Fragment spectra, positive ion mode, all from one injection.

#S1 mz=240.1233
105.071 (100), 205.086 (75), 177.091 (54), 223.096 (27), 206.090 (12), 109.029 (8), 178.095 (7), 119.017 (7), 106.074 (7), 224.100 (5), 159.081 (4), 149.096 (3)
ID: C12H18NO4+; most likely C12H14O4 as [M+NH4]+. No structure assigned. Confidence 0.99. Elutes at 6.1 min.
Peak assignments: 223.096 C12H15O4+ (NH3 lost); 205.086 C12H13O3+ (H2O + NH3 lost); 177.091 C11H13O2+ (CH5NO2 lost); 159.081 C11H11O+ (CH7NO3 lost); 109.029 C6H5O2+ (C6H13NO2 lost); 105.071 C8H9+ (C4H9NO4 lost)

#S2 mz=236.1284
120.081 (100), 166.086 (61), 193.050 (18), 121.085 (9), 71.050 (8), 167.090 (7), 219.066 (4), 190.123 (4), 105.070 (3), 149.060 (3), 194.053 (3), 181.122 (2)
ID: C13H17NO3, seen as [M+H]+. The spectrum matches Phe-C4:0, CCCC(=O)NC(Cc1ccccc1)C(=O)O (MSI level 2). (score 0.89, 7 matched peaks). Elutes at 6.1 min.
Peak assignments: 190.123 C12H16NO+ (CH2O2 lost); 166.086 C9H12NO2+ (C4H6O lost); 149.060 C9H9O2+ (C4H9NO lost); 120.081 C8H10N+ phenylalanine immonium; 71.050 C4H7O+ (C9H11NO2 lost)

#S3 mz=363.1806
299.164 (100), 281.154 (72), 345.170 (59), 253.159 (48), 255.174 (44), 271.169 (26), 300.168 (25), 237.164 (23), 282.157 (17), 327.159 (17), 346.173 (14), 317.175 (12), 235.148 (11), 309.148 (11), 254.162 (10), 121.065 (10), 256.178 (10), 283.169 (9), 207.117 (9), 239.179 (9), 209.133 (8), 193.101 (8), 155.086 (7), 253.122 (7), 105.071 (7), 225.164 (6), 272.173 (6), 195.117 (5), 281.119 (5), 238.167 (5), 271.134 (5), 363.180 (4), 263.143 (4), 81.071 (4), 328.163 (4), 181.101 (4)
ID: C20H27O6+; most likely C20H26O6 as [M+H]+. No structure assigned. Confidence 0.86. Elutes at 6.2 min.
Peak assignments: 363.180 precursor; 345.170 C20H25O5+ (H2O lost); 327.159 C20H23O4+ (2 H2O lost); 317.175 C19H25O4+ (CH2O2 lost); 309.148 C20H21O3+ (3 H2O lost); 299.164 C19H23O3+ (CH2O2 + H2O lost); 283.169 C19H23O2+ (CH4O4 lost); 281.154 C19H21O2+ (CH6O4 lost); 281.119 C18H17O3+ (C2H10O3 lost); 271.169 C18H23O2+ (C2H4O4 lost); 271.134 C17H19O3+ (C3H8O3 lost); 263.143 C19H19O+ (CH8O5 lost); 255.174 C18H23O+ (C2H4O5 lost); 253.159 C18H21O+ (C2H6O5 lost); 253.122 C17H17O2+ (C3H10O4 lost); 239.179 C18H23+ (C2H4O6 lost); 237.164 C18H21+ (C2H6O6 lost); 235.148 C18H19+ (C2H8O6 lost); 225.164 C17H21+ (C3H6O6 lost); 209.133 C16H17+ (C4H10O6 lost); 195.117 C15H15+ (C5H12O6 lost); 193.101 C15H13+ (C5H14O6 lost); 155.086 C12H11+; 105.071 C8H9+; 81.071 C6H9+

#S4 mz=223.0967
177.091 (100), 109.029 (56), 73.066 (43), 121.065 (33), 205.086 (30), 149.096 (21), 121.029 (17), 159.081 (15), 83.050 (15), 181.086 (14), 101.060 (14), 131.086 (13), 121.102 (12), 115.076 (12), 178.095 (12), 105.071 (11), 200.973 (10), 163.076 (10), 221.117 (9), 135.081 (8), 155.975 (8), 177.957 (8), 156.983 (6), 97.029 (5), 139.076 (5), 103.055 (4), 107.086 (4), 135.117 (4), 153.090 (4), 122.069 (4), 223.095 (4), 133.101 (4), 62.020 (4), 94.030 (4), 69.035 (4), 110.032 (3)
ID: Ion formula C12H15O4+; adduct and structure open. Confidence 1.00. Elutes at 6.2 min.
Peak assignments: 223.095 precursor; 205.086 C12H13O3+ (H2O lost); 181.086 C10H13O3+ (C2H2O lost); 177.091 C11H13O2+ (CH2O2 lost); 163.076 C10H11O2+ (C2H4O2 lost); 159.081 C11H11O+ (CH2O2 + H2O lost); 149.096 C10H13O+ (C2H2O3 lost); 139.076 C8H11O2+ (C4H4O2 lost); 135.117 C10H15+ (C2O4 lost); 131.086 C10H11+ (C2H4O4 lost); 121.102 C9H13+ (C3H2O4 lost); 121.029 C7H5O2+ (C5H10O2 lost); 115.076 C6H11O2+ (C6H4O2 lost); 109.029 C6H5O2+ (C6H10O2 lost); 107.086 C8H11+ (C4H4O4 lost); 105.071 C8H9+ (C4H6O4 lost); 103.055 C8H7+ (C4H8O4 lost); 101.060 C5H9O2+ (C7H6O2 lost); 97.029 C5H5O2+ (C7H10O2 lost); 83.050 C5H7O+ (C7H8O3 lost); 73.066 C4H9O+ (C8H6O3 lost)

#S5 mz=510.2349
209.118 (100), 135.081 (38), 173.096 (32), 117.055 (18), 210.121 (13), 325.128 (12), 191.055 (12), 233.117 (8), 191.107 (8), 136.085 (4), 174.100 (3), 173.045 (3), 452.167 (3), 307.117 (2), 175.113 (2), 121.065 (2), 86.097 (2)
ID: C25H36NO10+; most likely C25H32O10 as [M+NH4]+. No structure assigned. Confidence 0.92. Elutes at 6.2 min.
Peak assignments: 325.128 C16H21O7+ (C9H15NO3 lost); 233.117 C14H17O3+; 209.118 C12H17O3+; 191.107 C12H15O2+; 191.055 C7H11O6+; 173.096 C12H13O+; 117.055 C5H9O3+

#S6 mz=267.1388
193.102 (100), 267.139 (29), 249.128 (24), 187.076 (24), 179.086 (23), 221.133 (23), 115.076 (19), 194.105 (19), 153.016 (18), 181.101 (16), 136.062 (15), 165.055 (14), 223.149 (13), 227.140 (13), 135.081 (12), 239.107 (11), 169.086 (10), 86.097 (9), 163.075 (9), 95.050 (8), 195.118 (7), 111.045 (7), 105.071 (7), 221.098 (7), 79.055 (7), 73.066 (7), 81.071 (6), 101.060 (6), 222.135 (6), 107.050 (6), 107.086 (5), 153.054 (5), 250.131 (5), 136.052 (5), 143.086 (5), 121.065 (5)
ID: Ion formula C18H19O2+; adduct and structure open. Confidence 1.00. Elutes at 6.3 min.
Peak assignments: 267.139 precursor; 249.128 C18H17O+ (H2O lost); 239.107 C16H15O2+ (C2H4 lost); 223.149 C17H19+ (CO2 lost); 221.133 C17H17+ (CH2O2 lost); 195.118 C15H15+ (C3H4O2 lost); 193.102 C15H13+ (C3H6O2 lost); 187.076 C12H11O2+ (C6H8 lost); 181.101 C14H13+ (C4H6O2 lost); 179.086 C14H11+ (C4H8O2 lost); 163.075 C10H11O2+ (C8H8 lost); 143.086 C11H11+ (C7H8O2 lost); 115.076 C6H11O2+ (C12H8 lost); 111.045 C6H7O2+ (C12H12 lost); 107.086 C8H11+ (C10H8O2 lost); 107.050 C7H7O+ (C11H12O lost); 105.071 C8H9+ (C10H10O2 lost); 101.060 C5H9O2+ (C13H10 lost); 95.050 C6H7O+ (C12H12O lost); 81.071 C6H9+ (C12H10O2 lost); 79.055 C6H7+ (C12H12O2 lost); 73.066 C4H9O+ (C14H10O lost)

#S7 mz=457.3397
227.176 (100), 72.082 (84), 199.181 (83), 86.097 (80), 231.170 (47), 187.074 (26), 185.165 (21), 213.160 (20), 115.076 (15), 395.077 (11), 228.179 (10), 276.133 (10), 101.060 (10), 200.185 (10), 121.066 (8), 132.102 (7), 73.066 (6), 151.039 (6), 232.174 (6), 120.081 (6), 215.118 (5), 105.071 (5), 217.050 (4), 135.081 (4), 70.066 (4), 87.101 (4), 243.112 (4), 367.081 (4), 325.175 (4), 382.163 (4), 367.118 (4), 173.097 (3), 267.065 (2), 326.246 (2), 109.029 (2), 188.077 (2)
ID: C23H45N4O5+; most likely C23H44N4O5 as [M+H]+. No structure assigned. Confidence 0.93. Elutes at 6.3 min.
Peak assignments: 231.170 C11H23N2O3+; 227.176 C12H23N2O2+; 217.050 C12H9O4+; 215.118 C13H15N2O+; 213.160 C11H21N2O2+; 199.181 C11H23N2O+; 187.074 C10H9N3O+•; 185.165 C10H21N2O+; 151.039 C8H7O3+; 132.102 C6H14NO2+; 120.081 C8H10N+; 115.076 C6H11O2+; 105.071 C8H9+; 101.060 C5H9O2+; 86.097 C5H12N+; 73.066 C4H9O+; 72.082 C4H10N+; 70.066 C4H8N+

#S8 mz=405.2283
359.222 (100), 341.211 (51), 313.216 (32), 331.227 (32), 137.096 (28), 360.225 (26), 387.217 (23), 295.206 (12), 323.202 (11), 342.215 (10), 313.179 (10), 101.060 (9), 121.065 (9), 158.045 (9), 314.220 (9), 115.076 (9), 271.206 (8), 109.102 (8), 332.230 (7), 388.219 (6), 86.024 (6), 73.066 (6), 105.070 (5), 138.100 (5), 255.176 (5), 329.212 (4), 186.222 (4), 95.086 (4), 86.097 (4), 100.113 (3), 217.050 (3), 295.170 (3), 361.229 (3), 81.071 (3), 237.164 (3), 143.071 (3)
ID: The ion is best explained as C23H33O6+. Elutes at 6.4 min.
Peak assignments: 387.217 C23H31O5+ (H2O lost); 359.222 C22H31O4+ (CH2O2 lost); 341.211 C22H29O3+ (CH2O2 + H2O lost); 331.227 C21H31O3+ (C2H2O3 lost); 329.212 C21H29O3+ (C2H4O3 lost); 323.202 C22H27O2+ (CH6O4 lost); 313.216 C21H29O2+ (C2H4O4 lost); 313.179 C20H25O3+ (C3H8O3 lost); 295.206 C21H27O+ (C2H6O5 lost); 271.206 C19H27O+ (C4H6O5 lost); 255.176 C18H23O+ (C5H10O5 lost); 137.096 C9H13O+; 115.076 C6H11O2+; 109.102 C8H13+; 105.070 C8H9+; 101.060 C5H9O2+; 73.066 C4H9O+

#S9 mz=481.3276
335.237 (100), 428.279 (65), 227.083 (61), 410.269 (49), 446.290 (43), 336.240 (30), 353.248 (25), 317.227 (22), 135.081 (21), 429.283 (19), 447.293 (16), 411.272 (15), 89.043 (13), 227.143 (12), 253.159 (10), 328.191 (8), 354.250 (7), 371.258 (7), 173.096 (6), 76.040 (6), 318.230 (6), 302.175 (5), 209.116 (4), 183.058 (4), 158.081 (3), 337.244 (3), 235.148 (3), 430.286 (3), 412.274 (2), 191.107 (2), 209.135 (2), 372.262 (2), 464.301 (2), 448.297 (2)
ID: C26H45N2O6+; most likely C26H41NO6 as [M+NH4]+. No structure assigned. Class: Steroids and steroid derivatives. Confidence 0.99. Elutes at 6.4 min.
Peak assignments: 446.290 C26H40NO5+ (H2O + NH3 lost); 428.279 C26H38NO4+ (2 H2O + NH3 lost); 410.269 C26H36NO3+ (H9NO3 lost); 371.258 C24H35O3+ (C2H10N2O3 lost); 353.248 C24H33O2+ (C2H12N2O4 lost); 335.237 C24H31O+ (C2H14N2O5 lost); 317.227 C24H29+ (C2H16N2O6 lost); 253.159 C18H21O+; 227.143 C16H19O+; 227.083 C13H11N2O2+; 173.096 C12H13O+; 76.040 C2H6NO2+
Candidates for C26H41NO6 [M+NH4]+, with the chance of each: 7-oxo-glycodeoxycholate, CC(CCC(=O)NCC(=O)O)C1CCC2C3C(=O)CC4CC(O)CCC4(C)C3CC(O)C12C 60%; not listed 40%

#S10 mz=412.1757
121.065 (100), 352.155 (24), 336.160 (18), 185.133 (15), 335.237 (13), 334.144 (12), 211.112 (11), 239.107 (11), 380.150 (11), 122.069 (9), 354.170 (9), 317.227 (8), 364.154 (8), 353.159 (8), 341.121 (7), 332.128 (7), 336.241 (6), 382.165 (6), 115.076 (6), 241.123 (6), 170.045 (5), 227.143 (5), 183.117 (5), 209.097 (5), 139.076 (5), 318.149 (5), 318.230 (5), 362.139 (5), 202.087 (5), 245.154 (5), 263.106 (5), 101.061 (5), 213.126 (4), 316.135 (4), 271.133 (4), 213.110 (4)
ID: Ion formula C23H26NO6+; adduct and structure open. Confidence 0.97. Elutes at 6.4 min.
Peak assignments: 382.165 C22H24NO5+ (CH2O lost); 380.150 C22H22NO5+ (CH4O lost); 364.154 C22H22NO4+ (CH4O2 lost); 362.139 C22H20NO4+ (CH6O2 lost); 354.170 C21H24NO4+ (C2H2O2 lost); 352.155 C21H22NO4+ (C2H4O2 lost); 336.160 C21H22NO3+ (C2H4O3 lost); 334.144 C21H20NO3+ (C2H6O3 lost); 332.128 C21H18NO3+ (C2H8O3 lost); 318.149 C21H20NO2+ (C2H6O4 lost); 316.135 C21H18NO2+ (C2H8O4 lost); 271.133 C17H19O3+ (C6H7NO3 lost); 245.154 C16H21O2+ (C7H5NO4 lost); 241.123 C16H17O2+ (C7H9NO4 lost); 239.107 C16H15O2+ (C7H11NO4 lost); 227.143 C16H19O+ (C7H7NO5 lost); 211.112 C15H15O+; 209.097 C15H13O+; 202.087 C12H12NO2+; 185.133 C14H17+; 183.117 C14H15+; 170.045 C7H8NO4+; 139.076 C8H11O2+; 115.076 C6H11O2+; 101.061 C5H9O2+

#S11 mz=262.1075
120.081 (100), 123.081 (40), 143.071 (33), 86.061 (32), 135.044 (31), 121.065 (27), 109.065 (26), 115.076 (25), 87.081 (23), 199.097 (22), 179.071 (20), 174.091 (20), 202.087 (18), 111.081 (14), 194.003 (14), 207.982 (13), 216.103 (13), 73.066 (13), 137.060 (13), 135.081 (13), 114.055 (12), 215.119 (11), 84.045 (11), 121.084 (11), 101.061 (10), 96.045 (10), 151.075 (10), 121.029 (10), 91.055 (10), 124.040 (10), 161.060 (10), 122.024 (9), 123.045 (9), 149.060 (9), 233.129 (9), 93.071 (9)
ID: Ion formula probably C14H16NO4+. Confidence 0.77. Elutes at 6.4 min.
Peak assignments: 216.103 C13H14NO2+ (CH2O2 lost); 202.087 C12H12NO2+ (C2H4O2 lost); 179.071 C10H11O3+ (C4H5NO lost); 174.091 C11H12NO+ (C3H4O3 lost); 161.060 C10H9O2+ (C4H7NO2 lost); 151.075 C9H11O2+ (C5H5NO2 lost); 149.060 C9H9O2+ (C5H7NO2 lost); 143.071 C7H11O3+ (C7H5NO lost); 137.060 C8H9O2+ (C6H7NO2 lost); 135.044 C8H7O2+ (C6H9NO2 lost); 124.040 C6H6NO2+ (C8H10O2 lost); 123.081 C8H11O+ (C6H5NO3 lost); 123.045 C7H7O2+ (C7H9NO2 lost); 122.024 C6H4NO2+ (C8H12O2 lost); 121.029 C7H5O2+ (C7H11NO2 lost); 120.081 C8H10N+ (C6H6O4 lost); 115.076 C6H11O2+ (C8H5NO2 lost); 114.055 C5H8NO2+ (C9H8O2 lost); 111.081 C7H11O+ (C7H5NO3 lost); 109.065 C7H9O+ (C7H7NO3 lost); 101.061 C5H9O2+ (C9H7NO2 lost); 96.045 C5H6NO+ (C9H10O3 lost); 93.071 C7H9+ (C7H7NO4 lost); 91.055 C7H7+ (C7H9NO4 lost); 87.081 C5H11O+ (C9H5NO3 lost); 86.061 C4H8NO+ (C10H8O3 lost); 84.045 C4H6NO+ (C10H10O3 lost); 73.066 C4H9O+ (C10H7NO3 lost)

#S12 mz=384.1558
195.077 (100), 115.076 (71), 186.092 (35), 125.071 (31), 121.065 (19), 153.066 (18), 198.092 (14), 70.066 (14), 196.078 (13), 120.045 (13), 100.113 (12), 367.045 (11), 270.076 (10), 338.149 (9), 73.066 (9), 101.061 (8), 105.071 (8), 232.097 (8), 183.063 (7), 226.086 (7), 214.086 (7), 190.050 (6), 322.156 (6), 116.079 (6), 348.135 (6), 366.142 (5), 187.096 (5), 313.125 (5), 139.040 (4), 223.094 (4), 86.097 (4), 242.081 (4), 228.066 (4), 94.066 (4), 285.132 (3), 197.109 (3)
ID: C20H22N3O5+; most likely C20H21N3O5 as [M+H]+. No structure assigned. Confidence 0.79. Elutes at 6.5 min.
Peak assignments: 348.135 C20H18N3O3+ (2 H2O lost); 338.149 C19H20N3O3+ (CH2O2 lost); 322.156 C19H20N3O2+ (CH2O3 lost); 270.076 C15H12NO4+ (C5H10N2O lost); 232.097 C13H14NO3+ (C7H8N2O2 lost); 226.086 C14H12NO2+ (C6H10N2O3 lost); 214.086 C13H12NO2+ (C7H10N2O3 lost); 198.092 C13H12NO+ (C7H10N2O4 lost); 195.077 C9H11N2O3+ (C11H11NO2 lost); 190.050 C10H8NO3+ (C10H14N2O2 lost); 186.092 C12H12NO+ (C8H10N2O4 lost); 153.066 C7H9N2O2+; 139.040 C7H7O3+; 125.071 C6H9N2O+; 120.045 C7H6NO+; 115.076 C6H11O2+; 105.071 C8H9+; 101.061 C5H9O2+; 100.113 C6H14N+; 86.097 C5H12N+; 73.066 C4H9O+; 70.066 C4H8N+

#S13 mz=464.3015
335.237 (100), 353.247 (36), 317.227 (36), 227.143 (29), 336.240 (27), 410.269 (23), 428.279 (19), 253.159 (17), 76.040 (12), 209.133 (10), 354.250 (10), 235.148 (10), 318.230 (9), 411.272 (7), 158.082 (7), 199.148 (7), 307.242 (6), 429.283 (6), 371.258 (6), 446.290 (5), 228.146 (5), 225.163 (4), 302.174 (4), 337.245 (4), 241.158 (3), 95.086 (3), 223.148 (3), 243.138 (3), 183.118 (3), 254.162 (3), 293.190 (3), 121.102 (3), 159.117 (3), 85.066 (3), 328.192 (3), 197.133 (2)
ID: Ion formula C26H42NO6+; adduct and structure open. Confidence 1.00. Elutes at 6.5 min.
Peak assignments: 446.290 C26H40NO5+ (H2O lost); 428.279 C26H38NO4+ (2 H2O lost); 410.269 C26H36NO3+ (3 H2O lost); 371.258 C24H35O3+ (C2H7NO3 lost); 353.247 C24H33O2+ (C2H9NO4 lost); 335.237 C24H31O+ (C2H11NO5 lost); 317.227 C24H29+ (C2H13NO6 lost); 307.242 C23H31+ (C3H11NO6 lost); 253.159 C18H21O+; 235.148 C18H19+; 227.143 C16H19O+; 209.133 C16H17+; 199.148 C15H19+; 158.082 C7H12NO3+; 76.040 C2H6NO2+

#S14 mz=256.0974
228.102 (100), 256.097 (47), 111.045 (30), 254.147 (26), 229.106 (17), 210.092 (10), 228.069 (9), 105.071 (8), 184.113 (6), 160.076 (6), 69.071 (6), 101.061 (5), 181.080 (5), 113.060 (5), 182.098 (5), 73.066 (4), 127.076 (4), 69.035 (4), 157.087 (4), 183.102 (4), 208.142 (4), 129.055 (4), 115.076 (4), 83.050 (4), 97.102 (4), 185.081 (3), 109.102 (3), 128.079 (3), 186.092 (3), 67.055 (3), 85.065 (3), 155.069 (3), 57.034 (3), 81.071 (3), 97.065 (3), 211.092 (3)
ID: C15H14NO3+ fits the precursor and fragments; [M+H]+ of C15H13NO3. Structure not assigned. Elutes at 6.5 min.
Peak assignments: 256.097 precursor; 228.102 C14H14NO2+ (CO lost); 210.092 C14H12NO+ (CH2O2 lost); 184.113 C13H14N+ (C2O3 lost); 182.098 C13H12N+ (C2H2O3 lost); 160.076 C10H10NO+ (C5H4O2 lost); 113.060 C6H9O2+ (C9H5NO lost); 111.045 C6H7O2+ (C9H7NO lost); 105.071 C8H9+ (C7H5NO3 lost); 101.061 C5H9O2+ (C10H5NO lost); 69.071 C5H9+ (C10H5NO3 lost); 69.035 C4H5O+ (C11H9NO2 lost)

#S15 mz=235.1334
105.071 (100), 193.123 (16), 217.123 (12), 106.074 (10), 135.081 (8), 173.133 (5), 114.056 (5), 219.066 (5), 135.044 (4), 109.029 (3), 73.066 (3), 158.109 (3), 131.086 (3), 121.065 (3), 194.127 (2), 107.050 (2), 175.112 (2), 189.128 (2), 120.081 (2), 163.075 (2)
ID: Ion formula C14H19O3+; adduct and structure open. Confidence 1.00. Elutes at 6.6 min.
Peak assignments: 217.123 C14H17O2+ (H2O lost); 193.123 C12H17O2+ (C2H2O lost); 173.133 C13H17+ (CH2O3 lost); 135.044 C8H7O2+ (C6H12O lost); 105.071 C8H9+ (C6H10O3 lost)

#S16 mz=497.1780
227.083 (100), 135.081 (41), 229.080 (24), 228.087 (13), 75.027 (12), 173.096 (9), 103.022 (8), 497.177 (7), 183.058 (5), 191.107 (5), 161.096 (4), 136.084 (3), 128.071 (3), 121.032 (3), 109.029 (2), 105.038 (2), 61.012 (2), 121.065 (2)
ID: Not annotated. Elutes at 6.6 min.

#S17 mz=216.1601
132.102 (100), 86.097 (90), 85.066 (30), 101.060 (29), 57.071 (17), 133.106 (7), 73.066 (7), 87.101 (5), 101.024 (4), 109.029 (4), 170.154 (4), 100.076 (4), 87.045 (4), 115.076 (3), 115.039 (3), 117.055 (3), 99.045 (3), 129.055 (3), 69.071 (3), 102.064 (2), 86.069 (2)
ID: C11H22NO3+; most likely C11H21NO3 as [M+H]+. No structure assigned. Confidence 0.96. Elutes at 6.6 min.
Peak assignments: 170.154 C10H20NO+ (CH2O2 lost); 132.102 C6H14NO2+ (C5H8O lost); 109.029 C6H5O2+ (C5H17NO lost); 101.060 C5H9O2+ (C6H13NO lost); 101.024 C4H5O3+ (C7H17N lost); 100.076 C5H10NO+ (C6H12O2 lost); 86.097 C5H12N+ (C6H10O3 lost); 85.066 C5H9O+ (C6H13NO2 lost); 73.066 C4H9O+ (C7H13NO2 lost); 57.071 C4H9+ (C7H13NO3 lost)
Candidates for C11H21NO3 [M+H]+, with the chance of each: 4-methyl-2-(3-methylbutanoylamino)pentanoic acid, CC(C)CC(=O)NC(CC(C)C)C(=O)O (in silico) 5%; 4-methyl-2-(2-methylbutanoylamino)pentanoic acid, CCC(C)C(=O)NC(CC(C)C)C(=O)O 5%; not listed 90%

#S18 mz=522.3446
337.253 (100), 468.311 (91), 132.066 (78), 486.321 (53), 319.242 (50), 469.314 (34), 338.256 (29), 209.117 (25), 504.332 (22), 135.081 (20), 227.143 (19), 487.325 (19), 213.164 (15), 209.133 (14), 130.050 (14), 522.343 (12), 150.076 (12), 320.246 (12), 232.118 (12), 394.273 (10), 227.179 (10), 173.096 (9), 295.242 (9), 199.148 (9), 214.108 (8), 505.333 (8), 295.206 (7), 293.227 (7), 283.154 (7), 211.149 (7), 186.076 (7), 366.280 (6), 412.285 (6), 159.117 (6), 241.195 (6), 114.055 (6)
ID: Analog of Pro-CA (CC(CCC(=O)N1CCCC1C(=O)O)C1CCC2C3C(O)CC4CC(O)CCC4(C)C3CC(O)C12C); mass difference +15.9949, +O. (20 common, 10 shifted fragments) So [M+H]+ of C29H47NO7. The link is tentative. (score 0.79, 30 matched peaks). Elutes at 6.7 min.
Peak assignments: 522.343 precursor; 486.321 C29H44NO5+ (2 H2O lost); 468.311 C29H42NO4+ (3 H2O lost); 295.242 C22H31+; 241.195 C18H25+; 227.143 C16H19O+; 214.108 C10H16NO4+; 213.164 C16H21+; 211.149 C16H19+; 209.133 C16H17+; 199.148 C15H19+; 173.096 C12H13O+; 159.117 C12H15+; 132.066 C5H10NO3+; 130.050 C5H8NO3+; 114.055 C5H8NO2+

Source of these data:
Organism or sample type: Fusarium fujikuroi
Mass spectrometer: Q Exactive
Medium: low-nitrogen ICI medium (6 mM NH4NO3)
Treatment: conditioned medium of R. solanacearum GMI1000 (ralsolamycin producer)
Material: culture extract
Project: Fusarium
Accession: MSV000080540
